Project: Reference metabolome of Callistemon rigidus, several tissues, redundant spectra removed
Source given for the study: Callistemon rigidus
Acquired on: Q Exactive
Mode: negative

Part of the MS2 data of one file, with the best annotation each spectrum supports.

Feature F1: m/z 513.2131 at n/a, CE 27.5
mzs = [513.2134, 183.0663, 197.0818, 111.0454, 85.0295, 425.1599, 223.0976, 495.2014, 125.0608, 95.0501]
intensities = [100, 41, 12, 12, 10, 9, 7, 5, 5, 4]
Ion C28H33O9-, likely [M-H]- of C28H34O9; structure open.
Fragment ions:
  513.2134: C28H33O9- precursor
  495.2014: C28H31O8- (H2O lost)
  425.1599: C24H25O7- (C4H8O2 lost)
  223.0976: C12H15O4-
  197.0818: C10H13O4-
  183.0663: C9H11O4-
  125.0608: C7H9O2-
  111.0454: C6H7O2-
  95.0501: C6H7O-
  85.0295: C4H5O2-
Structure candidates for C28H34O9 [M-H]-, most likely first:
  0.12 CC=CC=CC(O)=C1C(=O)C(C)=C(O)C2(C)OC3(O)C(C)(O)C(=O)C(C(=O)CCC=CC)=C(O)C3(C)C12
  0.88 other

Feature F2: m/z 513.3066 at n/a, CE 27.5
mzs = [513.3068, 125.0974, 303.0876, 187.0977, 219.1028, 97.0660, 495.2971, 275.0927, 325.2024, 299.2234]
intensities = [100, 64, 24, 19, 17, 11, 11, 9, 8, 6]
Ion C27H45O9-, likely [M-H]- of C27H46O9; structure open.
Fragment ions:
  513.3068: C27H45O9- precursor
  495.2971: C27H43O8- (H2O lost)
  325.2024: C18H29O5-
  299.2234: C17H31O4-
  275.0927: C15H15O5-
  219.1028: C13H15O3-
  187.0977: C9H15O4-
  125.0974: C8H13O-
  97.0660: C6H9O-

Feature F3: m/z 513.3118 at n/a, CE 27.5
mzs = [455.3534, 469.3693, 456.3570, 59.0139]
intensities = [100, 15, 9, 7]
No annotation.

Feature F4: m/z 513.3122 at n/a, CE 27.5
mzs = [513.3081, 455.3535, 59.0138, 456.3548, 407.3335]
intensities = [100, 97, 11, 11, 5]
Not annotated.

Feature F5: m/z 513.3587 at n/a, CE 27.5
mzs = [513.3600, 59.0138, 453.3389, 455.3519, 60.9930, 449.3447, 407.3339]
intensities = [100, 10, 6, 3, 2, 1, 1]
Ion formula C32H49O5-; adduct and structure open.
Fragment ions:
  513.3600: C32H49O5- precursor
  453.3389: C30H45O3- (C2H4O2 lost)
  449.3447: C31H45O2- (CH2O2 + H2O lost)
  407.3339: C29H43O-
  60.9930: CHO3-
  59.0138: C2H3O2-

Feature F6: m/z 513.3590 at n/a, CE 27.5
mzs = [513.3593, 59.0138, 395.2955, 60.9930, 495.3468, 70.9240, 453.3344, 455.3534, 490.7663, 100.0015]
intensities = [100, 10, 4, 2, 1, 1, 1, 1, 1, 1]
Ion formula C32H49O5-; adduct and structure open.
Fragment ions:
  513.3593: C32H49O5- precursor
  455.3534: C30H47O3- (C2H2O2 lost)
  395.2955: C27H39O2-
  60.9930: CHO3-
  59.0138: C2H3O2-

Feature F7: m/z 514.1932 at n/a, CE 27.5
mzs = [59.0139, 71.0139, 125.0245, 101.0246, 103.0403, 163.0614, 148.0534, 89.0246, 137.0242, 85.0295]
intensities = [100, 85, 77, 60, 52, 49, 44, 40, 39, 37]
Ion formula C23H32NO12-; adduct and structure open.
Fragment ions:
  163.0614: C6H11O5-
  148.0534: C9H8O2-•
  137.0242: C7H5O3-
  125.0245: C6H5O3-
  103.0403: C4H7O3-
  101.0246: C4H5O3-
  89.0246: C3H5O3-
  85.0295: C4H5O2-
  71.0139: C3H3O2-
  59.0139: C2H3O2-

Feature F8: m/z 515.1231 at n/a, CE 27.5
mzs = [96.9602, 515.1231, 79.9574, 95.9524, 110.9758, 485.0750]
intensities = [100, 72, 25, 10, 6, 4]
Ion C22H27O12S-, likely [M-H]- of C22H28O12S; structure open.
Fragment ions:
  515.1231: C22H27O12S- precursor
  485.0750: C20H21O12S- (C2H6 lost)
  110.9758: CH3O4S-
  96.9602: HO4S-

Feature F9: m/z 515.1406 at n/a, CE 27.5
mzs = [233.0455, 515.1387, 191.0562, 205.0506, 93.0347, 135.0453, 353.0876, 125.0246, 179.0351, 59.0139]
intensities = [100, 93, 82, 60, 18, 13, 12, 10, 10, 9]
Ion C22H27O14-, likely [M-H]- of C22H28O14; structure open.
Fragment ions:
  515.1387: C22H27O14- precursor
  353.0876: C16H17O9-
  233.0455: C12H9O5-
  205.0506: C11H9O4-
  191.0562: C7H11O6-
  179.0351: C9H7O4-
  135.0453: C8H7O2-
  125.0246: C6H5O3-
  93.0347: C6H5O-
  59.0139: C2H3O2-
Structure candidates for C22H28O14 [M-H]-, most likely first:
  0.31 O=C(C=Cc1ccc(OC2OC(CO)C(O)C(O)C2O)c(O)c1)OC1CC(O)(C(=O)O)CC(O)C1O
  0.03 4-O-(4-O-glucopyranosylcaffeoyl)quinic acid, O=C(C=Cc1ccc(OC2OC(CO)C(O)C(O)C2O)c(O)c1)OC1C(O)CC(O)(C(=O)O)CC1O
  0.66 other

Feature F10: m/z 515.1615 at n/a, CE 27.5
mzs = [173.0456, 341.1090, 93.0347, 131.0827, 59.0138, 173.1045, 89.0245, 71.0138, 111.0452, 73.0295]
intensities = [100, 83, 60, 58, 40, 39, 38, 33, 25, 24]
Ion formula C19H31O16-; adduct and structure open.
Fragment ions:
  341.1090: C12H21O11-
  173.0456: C7H9O5-
  111.0452: C6H7O2-
  93.0347: C6H5O-
  89.0245: C3H5O3-
  73.0295: C3H5O2-
  71.0138: C3H3O2-
  59.0138: C2H3O2-

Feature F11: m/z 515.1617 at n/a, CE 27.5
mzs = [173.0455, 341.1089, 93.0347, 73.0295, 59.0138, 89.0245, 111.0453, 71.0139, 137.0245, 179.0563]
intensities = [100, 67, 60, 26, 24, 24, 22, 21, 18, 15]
Ion formula C19H31O16-; adduct and structure open.
Fragment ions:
  341.1089: C12H21O11-
  179.0563: C6H11O6-
  173.0455: C7H9O5-
  137.0245: C7H5O3-
  111.0453: C6H7O2-
  93.0347: C6H5O-
  89.0245: C3H5O3-
  73.0295: C3H5O2-
  71.0139: C3H3O2-
  59.0138: C2H3O2-

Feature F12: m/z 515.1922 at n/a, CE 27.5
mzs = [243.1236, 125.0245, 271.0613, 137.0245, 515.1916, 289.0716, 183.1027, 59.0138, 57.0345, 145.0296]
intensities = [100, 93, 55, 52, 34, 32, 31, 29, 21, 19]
Ion formula C27H31O10-; adduct and structure open.
Fragment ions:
  515.1916: C27H31O10- precursor
  289.0716: C15H13O6-
  271.0613: C15H11O5-
  243.1236: C12H19O5-
  183.1027: C10H15O3-
  145.0296: C9H5O2-
  137.0245: C7H5O3-
  125.0245: C6H5O3-
  59.0138: C2H3O2-
  57.0345: C3H5O-

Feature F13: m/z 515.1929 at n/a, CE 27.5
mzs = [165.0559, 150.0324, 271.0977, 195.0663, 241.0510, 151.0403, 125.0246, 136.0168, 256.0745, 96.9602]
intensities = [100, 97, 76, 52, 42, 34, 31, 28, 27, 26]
Ion C27H31O10-, likely [M-H]- of C27H32O10; structure open.
Fragment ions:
  271.0977: C16H15O4-
  256.0745: C15H12O4-•
  241.0510: C14H9O4-
  195.0663: C10H11O4-
  165.0559: C9H9O3-
  151.0403: C8H7O3-
  150.0324: C8H6O3-•
  136.0168: C7H4O3-•
  125.0246: C6H5O3-
Structure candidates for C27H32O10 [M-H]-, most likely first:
  0.43 COc1cc(C(O)C(CO)Oc2ccc(C(O)C(CO)c3ccc(O)c(OC)c3)cc2OC)ccc1O
  0.04 COc1cc(C(O)C(CO)Oc2ccc(C(O)C(CO)Oc3ccccc3OC)cc2OC)ccc1O
  0.53 other

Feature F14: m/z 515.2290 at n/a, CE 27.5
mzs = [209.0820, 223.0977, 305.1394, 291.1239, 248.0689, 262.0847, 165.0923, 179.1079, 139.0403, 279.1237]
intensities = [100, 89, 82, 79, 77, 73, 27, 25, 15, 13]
Ion C28H35O9-, likely [M-H]- of C28H36O9; structure open.
Fragment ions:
  305.1394: C17H21O5-
  291.1239: C16H19O5-
  279.1237: C15H19O5-
  262.0847: C14H14O5-•
  248.0689: C13H12O5-•
  223.0977: C12H15O4-
  209.0820: C11H13O4-
  179.1079: C11H15O2-
  165.0923: C10H13O2-
  139.0403: C7H7O3-

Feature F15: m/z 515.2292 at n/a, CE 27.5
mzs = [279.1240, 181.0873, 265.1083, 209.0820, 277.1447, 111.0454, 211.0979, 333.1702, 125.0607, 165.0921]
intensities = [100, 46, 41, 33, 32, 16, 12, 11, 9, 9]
Ion C28H35O9-; neutral C28H36O9, RDBE 11; structure open.
Fragment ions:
  333.1702: C19H25O5-
  279.1240: C15H19O5-
  277.1447: C16H21O4-
  265.1083: C14H17O5-
  211.0979: C11H15O4-
  209.0820: C11H13O4-
  181.0873: C10H13O3-
  165.0921: C10H13O2-
  125.0607: C7H9O2-
  111.0454: C6H7O2-

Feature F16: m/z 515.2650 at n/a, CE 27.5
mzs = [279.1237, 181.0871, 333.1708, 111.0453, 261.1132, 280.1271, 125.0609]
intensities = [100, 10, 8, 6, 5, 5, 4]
Best ion formula, uncertain: C29H39O8-.
Fragment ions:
  333.1708: C19H25O5-
  279.1237: C15H19O5-
  261.1132: C15H17O4-
  181.0871: C10H13O3-
  125.0609: C7H9O2-
  111.0453: C6H7O2-

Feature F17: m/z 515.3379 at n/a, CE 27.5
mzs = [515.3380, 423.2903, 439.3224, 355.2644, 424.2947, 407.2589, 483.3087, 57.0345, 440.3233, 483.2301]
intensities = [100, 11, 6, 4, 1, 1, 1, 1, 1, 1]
Ion formula C31H47O6-; adduct and structure open.
Fragment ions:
  515.3380: C31H47O6- precursor
  439.3224: C29H43O3- (C2H4O3 lost)
  423.2903: C28H39O3- (C3H8O3 lost)
  355.2644: C24H35O2-
  57.0345: C3H5O-

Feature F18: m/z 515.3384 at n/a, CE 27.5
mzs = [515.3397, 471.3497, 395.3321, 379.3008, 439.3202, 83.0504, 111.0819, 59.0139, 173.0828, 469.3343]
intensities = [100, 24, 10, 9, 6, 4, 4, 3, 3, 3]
Ion formula C31H47O6-; adduct and structure open.
Fragment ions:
  515.3397: C31H47O6- precursor
  471.3497: C30H47O4- (CO2 lost)
  469.3343: C30H45O4- (CH2O2 lost)
  395.3321: C28H43O-
  379.3008: C27H39O-
  173.0828: C8H13O4-
  111.0819: C7H11O-
  83.0504: C5H7O-
  59.0139: C2H3O2-

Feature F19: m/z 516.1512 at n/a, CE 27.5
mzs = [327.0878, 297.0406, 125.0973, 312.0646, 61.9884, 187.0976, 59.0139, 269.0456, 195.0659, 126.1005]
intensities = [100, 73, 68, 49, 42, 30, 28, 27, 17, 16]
Best ion formula, uncertain: C25H26NO11-.
Fragment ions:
  327.0878: C18H15O6-
  312.0646: C17H12O6-•
  297.0406: C16H9O6-
  269.0456: C15H9O5-
  195.0659: C10H11O4-
  187.0976: C9H15O4-
  125.0973: C8H13O-
  59.0139: C2H3O2-

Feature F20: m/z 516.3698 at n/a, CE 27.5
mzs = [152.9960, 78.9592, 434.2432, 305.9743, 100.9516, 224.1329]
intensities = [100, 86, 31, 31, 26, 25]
Unknown.

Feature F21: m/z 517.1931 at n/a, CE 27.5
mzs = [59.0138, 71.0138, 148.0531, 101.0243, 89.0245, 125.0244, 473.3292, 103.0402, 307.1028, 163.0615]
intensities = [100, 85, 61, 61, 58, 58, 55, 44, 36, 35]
Ion formula C23H33O13-; adduct and structure open.
Fragment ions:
  307.1028: C12H19O9-
  163.0615: C6H11O5-
  148.0531: C9H8O2-•
  125.0244: C6H5O3-
  103.0402: C4H7O3-
  101.0243: C4H5O3-
  89.0245: C3H5O3-
  71.0138: C3H3O2-
  59.0138: C2H3O2-

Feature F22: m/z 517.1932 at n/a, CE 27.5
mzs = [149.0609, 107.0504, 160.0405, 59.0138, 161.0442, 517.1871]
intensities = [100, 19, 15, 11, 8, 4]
Ion formula C23H33O13-; adduct and structure open.
Fragment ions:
  149.0609: C9H9O2-
  107.0504: C7H7O-
  59.0138: C2H3O2-

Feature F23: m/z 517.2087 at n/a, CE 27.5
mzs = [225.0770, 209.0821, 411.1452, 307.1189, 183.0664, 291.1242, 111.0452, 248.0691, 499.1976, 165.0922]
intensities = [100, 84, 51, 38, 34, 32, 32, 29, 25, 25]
Ion C27H33O10-, likely [M-H]- of C27H34O10; structure open.
Fragment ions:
  499.1976: C27H31O9- (H2O lost)
  411.1452: C23H23O7-
  307.1189: C16H19O6-
  291.1242: C16H19O5-
  248.0691: C13H12O5-•
  225.0770: C11H13O5-
  209.0821: C11H13O4-
  183.0664: C9H11O4-
  165.0922: C10H13O2-
  111.0452: C6H7O2-

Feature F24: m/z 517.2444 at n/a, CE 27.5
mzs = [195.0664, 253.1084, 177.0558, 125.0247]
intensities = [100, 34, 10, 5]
Best ion formula, uncertain: C28H37O9-.
Fragment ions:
  253.1084: C13H17O5-
  195.0664: C10H11O4-
  177.0558: C10H9O3-
  125.0247: C6H5O3-

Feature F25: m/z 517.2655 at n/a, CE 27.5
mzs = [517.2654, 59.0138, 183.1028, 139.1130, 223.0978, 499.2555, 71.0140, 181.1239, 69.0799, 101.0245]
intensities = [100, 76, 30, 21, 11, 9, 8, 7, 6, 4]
Ion C25H41O11-, likely [M-H]- of C25H42O11; structure open.
Fragment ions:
  517.2654: C25H41O11- precursor
  499.2555: C25H39O10- (H2O lost)
  223.0978: C12H15O4-
  183.1028: C10H15O3-
  181.1239: C11H17O2-
  139.1130: C9H15O-
  101.0245: C4H5O3-
  71.0140: C3H3O2-
  59.0138: C2H3O2-

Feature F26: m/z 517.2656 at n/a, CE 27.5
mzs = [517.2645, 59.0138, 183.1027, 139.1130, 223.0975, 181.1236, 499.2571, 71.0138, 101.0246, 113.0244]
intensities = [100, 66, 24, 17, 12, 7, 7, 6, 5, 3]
Ion C25H41O11-, likely [M-H]- of C25H42O11; structure open.
Fragment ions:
  517.2645: C25H41O11- precursor
  499.2571: C25H39O10- (H2O lost)
  223.0975: C12H15O4-
  183.1027: C10H15O3-
  181.1236: C11H17O2-
  139.1130: C9H15O-
  113.0244: C5H5O3-
  101.0246: C4H5O3-
  71.0138: C3H3O2-
  59.0138: C2H3O2-

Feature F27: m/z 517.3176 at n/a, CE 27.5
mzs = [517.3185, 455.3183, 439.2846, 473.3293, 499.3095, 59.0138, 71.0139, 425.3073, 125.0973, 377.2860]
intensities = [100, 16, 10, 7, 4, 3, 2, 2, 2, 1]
Ion formula C30H45O7-; adduct and structure open.
Fragment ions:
  517.3185: C30H45O7- precursor
  473.3293: C29H45O5- (CO2 lost)
  455.3183: C29H43O4- (CH2O3 lost)
  439.2846: C28H39O4- (C2H6O3 lost)
  425.3073: C28H41O3- (C2H4O4 lost)
  377.2860: C27H37O-
  125.0973: C8H13O-
  71.0139: C3H3O2-
  59.0138: C2H3O2-

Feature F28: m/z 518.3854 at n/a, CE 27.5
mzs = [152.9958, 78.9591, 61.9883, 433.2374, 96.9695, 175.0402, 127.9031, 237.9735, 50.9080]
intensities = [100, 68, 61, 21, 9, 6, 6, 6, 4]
Unassigned.

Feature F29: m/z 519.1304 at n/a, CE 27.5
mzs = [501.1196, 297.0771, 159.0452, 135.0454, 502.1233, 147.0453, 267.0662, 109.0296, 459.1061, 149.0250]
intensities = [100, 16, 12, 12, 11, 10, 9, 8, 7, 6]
Ion C28H23O10-, likely [M-H]- of C28H24O10; structure open.
Fragment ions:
  501.1196: C28H21O9- (H2O lost)
  297.0771: C17H13O5-
  267.0662: C16H11O4-
  159.0452: C10H7O2-
  149.0250: C8H5O3-
  147.0453: C9H7O2-
  135.0454: C8H7O2-
  109.0296: C6H5O2-

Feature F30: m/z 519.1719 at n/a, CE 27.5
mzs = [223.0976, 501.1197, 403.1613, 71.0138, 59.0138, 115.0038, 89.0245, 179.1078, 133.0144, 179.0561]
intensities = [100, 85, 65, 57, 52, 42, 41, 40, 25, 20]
Ion C22H31O14-, likely [M-H]- of C22H32O14; structure open.
Fragment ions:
  403.1613: C18H27O10-
  223.0976: C12H15O4-
  179.1078: C11H15O2-
  179.0561: C6H11O6-
  133.0144: C4H5O5-
  115.0038: C4H3O4-
  89.0245: C3H5O3-
  71.0138: C3H3O2-
  59.0138: C2H3O2-

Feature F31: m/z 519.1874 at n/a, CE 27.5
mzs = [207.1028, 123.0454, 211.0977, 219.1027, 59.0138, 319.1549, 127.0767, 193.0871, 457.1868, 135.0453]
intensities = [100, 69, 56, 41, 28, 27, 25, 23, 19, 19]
Ion C26H31O11-, likely [M-H]- of C26H32O11; structure open.
Fragment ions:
  457.1868: C25H29O8- (CH2O3 lost)
  319.1549: C18H23O5-
  219.1027: C13H15O3-
  211.0977: C11H15O4-
  207.1028: C12H15O3-
  193.0871: C11H13O3-
  135.0453: C8H7O2-
  127.0767: C7H11O2-
  123.0454: C7H7O2-
  59.0138: C2H3O2-

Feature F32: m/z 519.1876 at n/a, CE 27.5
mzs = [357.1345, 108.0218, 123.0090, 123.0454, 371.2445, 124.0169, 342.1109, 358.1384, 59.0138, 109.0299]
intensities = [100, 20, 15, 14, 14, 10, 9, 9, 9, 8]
Ion C26H31O11-, likely [M-H]- of C26H32O11; structure open.
Fragment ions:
  357.1345: C20H21O6-
  124.0169: C6H4O3-•
  123.0454: C7H7O2-
  109.0299: C6H5O2-
  108.0218: C6H4O2-•
  59.0138: C2H3O2-

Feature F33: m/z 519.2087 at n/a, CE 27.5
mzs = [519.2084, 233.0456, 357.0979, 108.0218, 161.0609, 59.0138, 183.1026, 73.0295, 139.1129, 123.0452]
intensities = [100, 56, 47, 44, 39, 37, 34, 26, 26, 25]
Best ion formula, uncertain: C23H35O13-.
Fragment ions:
  519.2084: C23H35O13- precursor
  233.0456: C12H9O5-
  183.1026: C10H15O3-
  161.0609: C10H9O2-
  139.1129: C9H15O-
  123.0452: C7H7O2-
  108.0218: C6H4O2-•
  73.0295: C3H5O2-
  59.0138: C2H3O2-

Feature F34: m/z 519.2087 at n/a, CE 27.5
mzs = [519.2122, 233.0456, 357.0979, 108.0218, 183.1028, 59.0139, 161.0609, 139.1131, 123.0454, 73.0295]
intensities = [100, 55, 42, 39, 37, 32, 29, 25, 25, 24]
No annotation.

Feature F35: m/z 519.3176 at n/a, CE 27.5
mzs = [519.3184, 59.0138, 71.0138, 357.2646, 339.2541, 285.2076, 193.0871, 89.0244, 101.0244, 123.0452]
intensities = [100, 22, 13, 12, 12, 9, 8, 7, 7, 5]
Ion C26H47O10-, likely [M-H]- of C26H48O10; structure open.
Fragment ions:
  519.3184: C26H47O10- precursor
  357.2646: C20H37O5-
  339.2541: C20H35O4-
  285.2076: C16H29O4-
  193.0871: C11H13O3-
  123.0452: C7H7O2-
  101.0244: C4H5O3-
  89.0244: C3H5O3-
  71.0138: C3H3O2-
  59.0138: C2H3O2-

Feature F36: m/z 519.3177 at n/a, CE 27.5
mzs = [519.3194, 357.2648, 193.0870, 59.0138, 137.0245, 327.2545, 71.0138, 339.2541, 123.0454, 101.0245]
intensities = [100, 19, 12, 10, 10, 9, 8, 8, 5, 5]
Ion C26H47O10-, likely [M-H]- of C26H48O10; structure open.
Fragment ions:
  519.3194: C26H47O10- precursor
  357.2648: C20H37O5-
  339.2541: C20H35O4-
  327.2545: C19H35O4-
  193.0870: C11H13O3-
  137.0245: C7H5O3-
  123.0454: C7H7O2-
  101.0245: C4H5O3-
  71.0138: C3H3O2-
  59.0138: C2H3O2-

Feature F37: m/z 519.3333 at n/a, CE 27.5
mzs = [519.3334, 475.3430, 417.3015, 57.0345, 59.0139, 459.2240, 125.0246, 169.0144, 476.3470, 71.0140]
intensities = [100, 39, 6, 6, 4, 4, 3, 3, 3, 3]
Ion formula C30H47O7-; adduct and structure open.
Fragment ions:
  519.3334: C30H47O7- precursor
  475.3430: C29H47O5- (CO2 lost)
  417.3015: C26H41O4-
  169.0144: C7H5O5-
  125.0246: C6H5O3-
  71.0140: C3H3O2-
  59.0139: C2H3O2-
  57.0345: C3H5O-

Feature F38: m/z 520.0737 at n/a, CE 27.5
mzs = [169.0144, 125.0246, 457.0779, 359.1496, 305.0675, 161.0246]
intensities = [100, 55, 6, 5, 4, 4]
Best formula C22H19NO14 as [M-H]-; not identified further.
Fragment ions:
  305.0675: C15H13O7-
  169.0144: C7H5O5-
  161.0246: C9H5O3-
  125.0246: C6H5O3-
